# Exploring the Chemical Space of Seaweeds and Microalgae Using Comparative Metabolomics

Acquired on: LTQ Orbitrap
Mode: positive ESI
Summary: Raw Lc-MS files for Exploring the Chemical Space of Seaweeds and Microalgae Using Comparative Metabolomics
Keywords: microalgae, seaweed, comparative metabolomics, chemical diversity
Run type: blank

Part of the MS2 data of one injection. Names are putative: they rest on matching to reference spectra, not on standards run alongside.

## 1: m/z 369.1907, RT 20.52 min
peakList = [(206.027, 2.8), (263.128, 7.4, "C15H19O4+"), (273.819, 2.9), (277.143, 12.9, "C16H21O4+ loss of C3H8O3"), (295.154, 3.9), (309.169, 27.0, "C17H25O5+ loss of C2H4O2"), (337.164, 7.1, "C18H25O6+ loss of CH4O"), (341.195, 100.0, "C18H29O6+ loss of CO")]
Assignment: Ion formula probably C19H29O7+. Estimated probability 0.81.

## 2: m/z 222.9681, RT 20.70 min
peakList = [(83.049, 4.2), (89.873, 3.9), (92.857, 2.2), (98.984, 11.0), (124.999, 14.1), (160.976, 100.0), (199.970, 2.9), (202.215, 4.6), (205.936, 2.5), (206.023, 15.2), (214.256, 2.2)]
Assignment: Composition C4H10Cl2O4P+; not identified further. May be an in-source fragment. Estimated probability 0.98.

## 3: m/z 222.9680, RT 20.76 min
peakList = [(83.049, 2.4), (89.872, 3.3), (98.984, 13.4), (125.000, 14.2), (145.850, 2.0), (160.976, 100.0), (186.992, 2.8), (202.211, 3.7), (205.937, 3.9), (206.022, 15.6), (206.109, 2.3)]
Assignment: Composition C4H10Cl2O4P+; not identified further. May be an in-source fragment. Estimated probability 0.98.

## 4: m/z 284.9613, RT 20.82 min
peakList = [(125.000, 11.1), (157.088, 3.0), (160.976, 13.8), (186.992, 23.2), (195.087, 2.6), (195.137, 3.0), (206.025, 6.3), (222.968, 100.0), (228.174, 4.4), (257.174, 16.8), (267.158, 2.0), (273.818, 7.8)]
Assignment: [M+H]+, C6H12Cl3O4P, C(CCl)OP(=O)(OCCCl)OCCCl, Tris(2-chloroethyl) phosphate [level 2]

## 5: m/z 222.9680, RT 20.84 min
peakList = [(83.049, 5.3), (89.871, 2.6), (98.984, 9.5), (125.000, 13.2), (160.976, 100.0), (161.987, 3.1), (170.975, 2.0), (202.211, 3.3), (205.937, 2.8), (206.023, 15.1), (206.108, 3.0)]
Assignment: Composition C4H10Cl2O4P+; not identified further. May be an in-source fragment. Estimated probability 0.98.

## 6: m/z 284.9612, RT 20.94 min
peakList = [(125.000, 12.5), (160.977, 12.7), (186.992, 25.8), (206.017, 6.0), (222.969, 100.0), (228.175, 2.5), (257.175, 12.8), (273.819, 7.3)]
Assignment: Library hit: Tris(2-chloroethyl) phosphate; C6H12Cl3O4P; [M+H]+; ClCCOP(=O)(OCCCl)OCCCl. No standard was run, so an isomer is possible. Class: Organic phosphoric acids and derivatives.

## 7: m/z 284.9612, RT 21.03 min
peakList = [(125.000, 12.2), (160.976, 14.2), (186.992, 25.8), (195.088, 3.9), (195.138, 2.9), (206.022, 6.5), (222.969, 100.0), (248.984, 3.0, "C6H12Cl2O4P+ loss of HCl"), (257.175, 9.8), (267.159, 2.7), (273.819, 7.9)]
Assignment: Putatively Tris(2-chloroethyl) phosphate (C6H12Cl3O4P, [M+H]+): O=P(OCCCl)(OCCCl)OCCCl. Compound class: Organic acids and derivatives / Organic phosphoric acids and derivatives.

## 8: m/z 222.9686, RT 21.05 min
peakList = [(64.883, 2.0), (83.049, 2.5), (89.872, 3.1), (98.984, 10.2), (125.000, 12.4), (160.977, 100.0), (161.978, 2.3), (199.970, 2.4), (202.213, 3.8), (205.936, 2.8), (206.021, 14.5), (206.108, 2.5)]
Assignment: Composition C4H10Cl2O4P+; not identified further. May be an in-source fragment. Estimated probability 0.95.
